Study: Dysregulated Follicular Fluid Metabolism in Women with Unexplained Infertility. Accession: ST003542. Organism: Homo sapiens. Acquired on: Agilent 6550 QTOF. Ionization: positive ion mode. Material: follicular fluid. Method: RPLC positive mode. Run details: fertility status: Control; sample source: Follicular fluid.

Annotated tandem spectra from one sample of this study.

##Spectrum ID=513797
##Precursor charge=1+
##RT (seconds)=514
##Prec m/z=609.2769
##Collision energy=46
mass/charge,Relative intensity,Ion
195.063,100.0,C10H11O4+
174.090,73.4,C11H12NO+
397.209,20.1,C23H29N2O4+
224.125,17.9,C12H18NO3+
192.100,16.8,C11H14NO2+
365.182,14.3,C22H25N2O3+
104.106,11.8,
101.059,11.0,
448.190,8.5,
176.104,8.5,
236.124,7.2,
336.159,7.1,
204.097,6.8,
276.134,6.4,
122.034,6.3,
123.080,6.2,C8H11O+
143.047,5.7,
261.114,5.4,
188.101,5.4,
334.142,5.4,
178.083,5.3,
184.073,5.2,
[M+H]+ of C33H40N2O9. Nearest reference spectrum Reserpine, COC(=O)C1C2CC3c4[nH]c5cc(OC)ccc5c4CCN3CC2CC(OC(=O)c2cc(OC)c(OC)c(OC)c2)C1OC; the fit is partial, so an isomer is as likely. Class: Yohimbine alkaloids.

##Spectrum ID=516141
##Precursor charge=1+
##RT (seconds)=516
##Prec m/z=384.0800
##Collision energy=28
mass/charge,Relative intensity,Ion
138.054,100.0,C7H8NO2+
200.036,22.1,C8H10NO3S+
107.072,13.7,C7H9N+•
153.077,5.2,
152.069,4.7,C8H10NO2+
139.056,4.7,
159.116,3.2,
105.068,2.5,
130.048,2.1,
185.053,2.1,
100.074,2.1,
121.100,2.0,
284.257,2.0,
Formula C16H15F2N3O4S, ion [M+H]+. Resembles Pantoprazole (COc1ccnc(CS(=O)c2nc3ccc(OC(F)F)cc3[nH]2)c1OC) but not peak for peak; possibly an isomer. Belongs to Benzimidazoles.

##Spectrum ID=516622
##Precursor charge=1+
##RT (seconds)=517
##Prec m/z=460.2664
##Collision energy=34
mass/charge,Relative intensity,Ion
119.085,100.0,C9H11+
135.080,35.4,C9H11O+
107.085,19.2,C8H11+
136.083,11.5,
133.060,9.1,
109.064,9.0,C7H9O+
147.117,8.5,
163.148,8.0,
120.090,6.7,
105.068,6.5,
133.101,6.2,C10H13+
167.094,5.7,
312.241,5.5,
231.116,4.7,
281.224,4.7,C21H29+
113.057,4.6,
191.142,4.6,C13H19O+
139.144,4.5,
145.062,4.2,
181.083,4.2,
359.223,4.0,
299.244,3.7,
Composition C26H38NO6+; not identified further. (p = 0.90)

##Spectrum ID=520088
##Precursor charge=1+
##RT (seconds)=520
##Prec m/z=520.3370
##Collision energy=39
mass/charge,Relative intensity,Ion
184.072,100.0,C5H15NO4P+
104.107,66.4,C5H14NO+
124.999,19.3,C2H6O4P+
166.061,6.6,C5H13NO3P+
185.075,3.8,
105.109,3.7,
184.146,2.6,
Fragments are those of a lysophosphatidylcholine. Mass fits LPC 18:2, C26H50NO7P, as [M+H]+.

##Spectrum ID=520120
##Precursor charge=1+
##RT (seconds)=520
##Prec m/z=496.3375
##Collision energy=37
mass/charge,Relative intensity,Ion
184.073,100.0,C5H15NO4P+
104.107,65.7,C5H14NO+
124.999,20.5,C2H6O4P+
166.061,6.1,C5H13NO3P+
185.074,3.6,
Lipid: LPC 16:0 (C24H50NO7P, [M+H]+).

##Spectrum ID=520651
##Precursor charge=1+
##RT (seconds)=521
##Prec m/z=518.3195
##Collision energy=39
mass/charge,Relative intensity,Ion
104.106,100.0,C5H14NO+
184.072,34.0,
146.981,28.9,C2H5NaO4P+
313.272,18.3,C19H37O3+
124.999,15.5,
459.244,6.8,C21H41NaO7P+
166.062,4.2,
257.244,4.0,
176.990,3.8,C3H7NaO5P+
109.100,3.6,C8H13+
163.147,3.5,C12H19+
123.114,3.4,
102.087,3.4,
460.246,3.3,
107.083,3.0,
167.067,2.5,
147.983,2.5,
185.075,2.4,
343.130,2.2,
219.209,2.2,
342.175,2.2,
102.122,2.1,
C24H50NO7P, [M+Na]+: LPC 16:0 or an isomer (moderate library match).

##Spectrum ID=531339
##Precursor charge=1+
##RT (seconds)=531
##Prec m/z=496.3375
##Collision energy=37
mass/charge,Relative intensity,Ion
184.073,100.0,C5H15NO4P+
104.107,57.4,C5H14NO+
125.000,13.2,C2H6O4P+
166.062,4.6,
184.123,4.3,
184.145,3.8,
185.075,2.5,
105.109,2.4,
313.271,2.1,
lysophosphatidylcholine; LPC 16:0; C24H50NO7P; [M+H]+.

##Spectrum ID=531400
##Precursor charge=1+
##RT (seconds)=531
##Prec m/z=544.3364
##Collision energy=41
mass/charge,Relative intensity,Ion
184.072,100.0,C5H15NO4P+
104.107,74.7,C5H14NO+
124.999,10.3,C2H6O4P+
105.109,6.8,
166.061,2.8,
483.244,2.1,
Level 3: LPC 20:4 | C28H50NO7P | [M+H]+.

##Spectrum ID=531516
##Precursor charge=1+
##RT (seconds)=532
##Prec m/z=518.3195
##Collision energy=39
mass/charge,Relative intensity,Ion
104.107,100.0,C5H14NO+
146.981,34.4,C2H5NaO4P+
459.240,15.1,
313.272,13.4,C19H37O3+
176.991,7.1,C3H7NaO5P+
184.071,5.8,
162.946,3.4,
415.222,2.1,
109.104,2.1,
[M+Na]+ of LPC 16:0, C24H50NO7P. (p = 0.94)

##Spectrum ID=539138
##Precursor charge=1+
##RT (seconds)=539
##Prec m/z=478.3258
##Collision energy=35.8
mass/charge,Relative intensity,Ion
124.999,100.0,C2H6O4P+
163.014,69.1,C5H8O4P+
166.060,20.3,C9H10O3+•
136.998,14.0,
419.257,11.3,
433.749,11.2,
420.251,10.6,
181.025,9.9,C5H10O5P+
219.136,8.4,C14H19O2+
230.056,7.9,C9H13NO4P+
243.096,7.6,C8H20O6P+
173.129,7.3,
102.125,7.1,
123.113,6.1,
109.099,5.5,
118.989,5.4,C3H4O3P+
123.079,5.1,C8H11O+
478.329,4.5,C24H49NO6P+ precursor
169.026,4.4,
221.090,4.4,
114.092,4.1,
239.182,4.1,
Composition C24H49NO6P+; not identified further. Class: Glycerophospholipids. (p = 0.97)

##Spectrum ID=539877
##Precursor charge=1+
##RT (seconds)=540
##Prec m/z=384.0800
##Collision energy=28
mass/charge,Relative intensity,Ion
138.054,100.0,C7H8NO2+
200.037,24.1,
107.071,9.7,
136.038,6.1,C7H6NO2+
107.084,5.7,
139.058,4.9,
153.079,3.4,
152.069,3.3,C8H10NO2+
185.012,2.9,
109.051,2.7,
199.143,2.6,
119.088,2.5,
117.069,2.4,
109.097,2.3,
111.080,2.0,
Tentative: Pantoprazole (C16H15F2N3O4S, [M+H]+), COc1ccnc(CS(=O)c2nc3ccc(OC(F)F)cc3[nH]2)c1OC, or a close isomer. Class: Organoheterocyclic compounds > Benzimidazoles.

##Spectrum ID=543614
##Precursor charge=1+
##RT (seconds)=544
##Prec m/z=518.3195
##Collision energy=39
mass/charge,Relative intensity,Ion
104.106,100.0,C5H14NO+
146.981,24.6,C2H5NaO4P+
459.243,22.2,C21H41NaO7P+
313.271,21.7,C19H37O3+
257.245,5.8,
105.107,4.4,
184.071,3.4,
314.271,3.2,
460.251,3.1,
335.253,2.6,
147.078,2.4,
226.193,2.2,
Level 3: C24H50NO7P | [M+Na]+ | LPC 16:0 or isomer. (lysophosphatidylcholine)

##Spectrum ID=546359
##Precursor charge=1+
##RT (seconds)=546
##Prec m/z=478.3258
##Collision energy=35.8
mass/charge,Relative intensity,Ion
163.014,100.0,C5H8O4P+
124.999,67.1,C2H6O4P+
166.061,35.1,C5H13NO3P+
184.072,18.6,C5H15NO4P+
137.002,14.5,
283.258,12.4,
131.083,9.9,
478.329,9.7,C24H49NO6P+ precursor
297.121,9.4,
305.240,8.8,
181.026,8.2,
281.177,8.1,
178.128,7.9,
255.208,7.8,C19H27+
109.101,7.7,C8H13+
420.249,7.6,
155.008,6.4,
152.035,6.1,
121.097,6.1,
385.250,6.1,
440.353,5.9,
230.160,5.8,
Composition C24H49NO6P+; not identified further. Class: Glycerophospholipids. (p = 0.97)

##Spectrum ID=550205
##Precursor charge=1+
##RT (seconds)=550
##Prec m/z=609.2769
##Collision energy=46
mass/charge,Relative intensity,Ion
195.064,100.0,C10H11O4+
174.090,75.0,C11H12NO+
104.106,8.8,C5H14NO+
152.045,8.1,
448.200,7.5,
365.181,6.7,
184.071,6.1,
290.116,6.1,C19H16NO2+
146.059,5.8,C9H8NO+
492.280,5.5,
395.189,5.4,
160.075,5.4,C10H10NO+
200.105,5.3,C13H14NO+
189.162,5.3,C14H21+
249.112,5.2,
251.113,5.2,
124.998,5.1,
192.099,5.1,C11H14NO2+
229.099,5.0,C18H13+
139.074,4.9,C8H11O2+
188.104,4.9,
215.113,4.6,
Reserpine, COC(=O)C1C2CC3c4[nH]c5cc(OC)ccc5c4CCN3CC2CC(OC(=O)c2cc(OC)c(OC)c(OC)c2)C1OC or a close isomer (C33H40N2O9, [M+H]+). Class: Corynanthean-type alkaloids. (p = 0.94).
Chance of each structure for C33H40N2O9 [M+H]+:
  Reserpine, COC(=O)C1C2CC3c4[nH]c5cc(OC)ccc5c4CCN3CC2CC(OC(=O)c2cc(OC)c(OC)c(OC)c2)C1OC, p=0.44
  Methoserpidine, COC(=O)C1C2CC3c4[nH]c5ccc(OC)cc5c4CCN3CC2CC(OC(=O)c2cc(OC)c(OC)c(OC)c2)C1OC, p=0.09
  not listed, p=0.47

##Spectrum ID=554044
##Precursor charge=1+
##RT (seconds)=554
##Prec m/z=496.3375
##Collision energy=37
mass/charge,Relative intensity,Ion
184.073,100.0,C5H15NO4P+
104.107,81.6,C5H14NO+
124.999,16.9,C2H6O4P+
166.061,4.8,C5H13NO3P+
185.076,3.5,
184.123,3.3,
105.110,3.3,
184.145,3.1,
313.270,2.1,
Fragments are those of a lysophosphatidylcholine. Mass fits LPC 16:0, C24H50NO7P, as [M+H]+.

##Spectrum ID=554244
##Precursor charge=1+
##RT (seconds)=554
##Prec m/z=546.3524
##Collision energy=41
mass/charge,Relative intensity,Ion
184.072,100.0,C5H15NO4P+
104.107,95.8,C5H14NO+
124.999,31.7,C2H6O4P+
166.062,5.7,C5H13NO3P+
105.111,3.5,
109.101,3.0,
146.980,2.6,
486.261,2.4,
C28H53NO7P+; most likely C28H52NO7P as [M+H]+. No structure assigned. (p = 0.97)

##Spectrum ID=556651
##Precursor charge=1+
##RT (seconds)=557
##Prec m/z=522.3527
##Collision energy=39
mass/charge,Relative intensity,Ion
184.072,100.0,C5H15NO4P+
104.107,86.8,C5H14NO+
124.999,25.5,C2H6O4P+
166.062,5.9,C5H13NO3P+
185.076,3.2,
105.110,2.4,
lysophosphatidylcholine; LPC 18:1; C26H52NO7P; [M+H]+.

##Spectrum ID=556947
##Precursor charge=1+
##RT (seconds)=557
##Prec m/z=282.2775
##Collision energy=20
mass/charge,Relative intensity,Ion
282.278,100.0,C18H36NO+ precursor
121.100,60.4,C9H13+
111.117,38.7,C8H15+
111.081,30.1,C7H11O+
109.100,28.6,C8H13+
102.091,27.2,C5H12NO+
100.076,25.6,
107.085,21.7,C8H11+
149.131,21.7,C11H17+
114.090,21.3,C6H12NO+
134.095,21.0,
123.116,18.7,C9H15+
247.243,15.8,
130.072,14.9,
135.116,14.3,C10H15+
161.129,14.3,
125.095,14.0,C8H13O+
211.132,13.9,
139.146,11.7,
265.250,10.6,C18H33O+
119.045,9.7,
240.098,9.7,
Composition C18H36NO+; not identified further. May be an in-source fragment. (p = 0.99)

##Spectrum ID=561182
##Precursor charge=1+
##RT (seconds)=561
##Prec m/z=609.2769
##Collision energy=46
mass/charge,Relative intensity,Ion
195.064,100.0,C10H11O4+
174.092,69.9,
192.101,21.4,C11H14NO2+
159.067,9.9,
189.099,8.0,
184.070,7.8,
336.158,7.1,
204.100,6.8,C12H14NO2+
150.036,6.4,
304.135,6.3,
215.114,5.7,
143.072,5.6,
363.168,5.4,C22H23N2O3+
104.106,5.3,C5H14NO+
286.116,5.3,
194.953,5.0,
236.125,4.7,C13H18NO3+
224.124,4.7,
185.079,4.4,C9H13O4+
397.207,4.2,
131.070,4.1,C6H11O3+
214.105,4.1,C10H16NO4+
Reserpine, COC(=O)C1C2CC3c4[nH]c5cc(OC)ccc5c4CCN3CC2CC(OC(=O)c2cc(OC)c(OC)c(OC)c2)C1OC or a close isomer (C33H40N2O9, [M+H]+). Class: Corynanthean-type alkaloids. (p = 0.93).
Chance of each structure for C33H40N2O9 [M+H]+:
  Reserpine, COC(=O)C1C2CC3c4[nH]c5cc(OC)ccc5c4CCN3CC2CC(OC(=O)c2cc(OC)c(OC)c(OC)c2)C1OC, p=0.43
  Methoserpidine, COC(=O)C1C2CC3c4[nH]c5ccc(OC)cc5c4CCN3CC2CC(OC(=O)c2cc(OC)c(OC)c(OC)c2)C1OC, p=0.09
  not listed, p=0.48

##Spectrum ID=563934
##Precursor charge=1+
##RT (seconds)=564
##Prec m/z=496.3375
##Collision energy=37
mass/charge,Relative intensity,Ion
184.073,100.0,C5H15NO4P+
104.107,72.2,C5H14NO+
124.999,27.5,C2H6O4P+
166.061,5.1,C5H13NO3P+
185.077,3.2,
258.107,3.1,
313.270,2.5,
105.109,2.4,
Level 3: LPC 16:0 | C24H50NO7P | [M+H]+.

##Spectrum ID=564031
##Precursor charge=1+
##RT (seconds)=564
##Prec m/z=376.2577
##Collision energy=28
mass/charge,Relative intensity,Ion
376.257,100.0,C21H34N3O3+ precursor
302.184,43.9,C17H24N3O2+
209.126,25.1,C11H17N2O2+
292.199,24.3,C16H26N3O2+
293.185,21.2,
275.176,6.2,
218.126,6.1,C12H16N3O+
303.187,5.7,
359.248,5.0,
358.243,5.0,
191.116,4.1,C11H15N2O+
125.072,3.4,
220.114,3.0,
294.184,2.6,
157.096,2.5,C7H13N2O2+
126.052,2.5,
210.131,2.3,
274.188,2.3,
219.131,2.3,
219.110,2.1,C12H15N2O2+
210.111,2.1,C11H16NO3+
276.178,2.1,
C21H34N3O3+; most likely C21H33N3O3 as [M+H]+. No structure assigned. Class: Benzene and substituted derivatives. (p = 0.91).
Chance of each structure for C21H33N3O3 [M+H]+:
  CC(C)(C)C(=O)Nc1cc(NC(=O)C(C)(C)C)cc(NC(=O)C(C)(C)C)c1, p=0.63
  not listed, p=0.37

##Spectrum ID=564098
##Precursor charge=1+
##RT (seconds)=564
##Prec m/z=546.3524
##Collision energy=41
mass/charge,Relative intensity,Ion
104.106,100.0,C5H14NO+
184.072,86.2,C5H15NO4P+
124.999,18.4,C2H6O4P+
146.981,7.9,
185.075,6.5,
166.062,3.9,
121.099,2.1,
C28H53NO7P+; most likely C28H52NO7P as [M+H]+. No structure assigned. Class: Glycerophospholipids. (p = 0.97)

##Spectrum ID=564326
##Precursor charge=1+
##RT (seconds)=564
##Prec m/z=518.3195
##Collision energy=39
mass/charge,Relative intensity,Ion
104.106,100.0,C5H14NO+
146.981,40.9,C2H5NaO4P+
313.274,8.8,
459.245,8.8,C21H41NaO7P+
155.138,6.6,
135.115,5.6,C10H15+
150.032,5.1,
145.016,4.5,
176.990,4.0,C3H7NaO5P+
105.110,3.4,
105.071,3.0,
499.301,2.7,
173.075,2.6,
164.990,2.6,
415.217,2.5,
265.029,2.4,
201.103,2.2,
133.084,2.2,
[M+Na]+ of LPC 16:0, C24H50NO7P. (p = 0.91)

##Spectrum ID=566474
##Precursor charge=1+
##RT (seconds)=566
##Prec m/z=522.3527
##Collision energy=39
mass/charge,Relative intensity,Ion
184.072,100.0,C5H15NO4P+
104.106,70.7,C5H14NO+
125.000,23.3,
166.062,6.2,C5H13NO3P+
185.080,5.0,C9H13O4+
137.132,2.4,
105.110,2.3,
lysophosphatidylcholine; LPC 18:1; C26H52NO7P; [M+H]+.

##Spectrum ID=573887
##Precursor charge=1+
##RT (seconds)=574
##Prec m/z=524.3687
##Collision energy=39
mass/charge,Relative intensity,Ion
184.073,100.0,
104.107,74.2,C5H14NO+
125.000,22.1,C2H6O4P+
185.075,4.2,
166.063,3.6,
[M+H]+ of LPC 18:0, C26H54NO7P (rule-based lipid annotation).
